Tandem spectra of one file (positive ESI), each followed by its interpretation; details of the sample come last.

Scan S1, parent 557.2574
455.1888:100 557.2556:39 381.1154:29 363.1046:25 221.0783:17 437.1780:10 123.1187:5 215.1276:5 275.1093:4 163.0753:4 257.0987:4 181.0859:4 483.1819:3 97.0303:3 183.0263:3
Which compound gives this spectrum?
Likely formula C25H42O12 ([M+Na]+, ion C25H42NaO12+). Confidence 0.97. RT 5.6 min.
Assigned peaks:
163.0753: C10H11O2+
221.0783: C10H14NaO4+
381.1154: C16H22NaO9+
437.1780: C20H30NaO9+
455.1888: C20H32NaO10+
557.2556: C25H42NaO12+ precursor

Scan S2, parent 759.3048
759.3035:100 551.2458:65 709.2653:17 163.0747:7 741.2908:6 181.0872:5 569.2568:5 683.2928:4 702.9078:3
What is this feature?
Level 4: C37H44F2N4O11 | [M+H]+. RT 5.5 min.
Assigned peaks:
163.0747: C8H9N3O+•
709.2653: C36H40FN3O11+•
759.3035: C37H45F2N4O11+ precursor

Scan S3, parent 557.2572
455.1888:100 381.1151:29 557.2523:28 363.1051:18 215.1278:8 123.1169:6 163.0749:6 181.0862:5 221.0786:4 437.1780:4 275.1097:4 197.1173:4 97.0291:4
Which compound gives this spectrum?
Likely formula C25H42O12 ([M+Na]+, ion C25H42NaO12+). Class: Prenol lipids. Confidence 0.98. RT 5.6 min.
Assigned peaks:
123.1169: C9H15+
181.0862: C10H13O3+
215.1278: C11H19O4+
221.0786: C10H14NaO4+
437.1780: C20H30NaO9+
455.1888: C20H32NaO10+
557.2523: C25H42NaO12+ precursor

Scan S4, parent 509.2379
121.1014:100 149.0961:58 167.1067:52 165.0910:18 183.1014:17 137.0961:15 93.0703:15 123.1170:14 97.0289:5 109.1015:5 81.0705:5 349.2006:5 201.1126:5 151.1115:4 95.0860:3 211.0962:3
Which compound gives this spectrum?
Composition C26H37O10+; not identified further. Confidence 0.96. RT 5.5 min.
Assigned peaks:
81.0705: C6H9+
93.0703: C7H9+
97.0289: C5H5O2+
109.1015: C8H13+
121.1014: C9H13+
123.1170: C9H15+
137.0961: C9H13O+
149.0961: C10H13O+
165.0910: C10H13O2+
167.1067: C10H15O2+
183.1014: C10H15O3+
201.1126: C10H17O4+

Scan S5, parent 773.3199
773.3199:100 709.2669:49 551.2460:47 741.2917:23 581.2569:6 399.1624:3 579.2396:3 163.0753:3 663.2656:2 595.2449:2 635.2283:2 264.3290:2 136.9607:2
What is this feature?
Unknown. RT 5.5 min.

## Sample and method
Sample origin: Valeriana officinalis
MS platform: Orbitrap Fusion
Sample: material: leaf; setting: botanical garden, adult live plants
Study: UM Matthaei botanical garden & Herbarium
Tags: Plant peptides
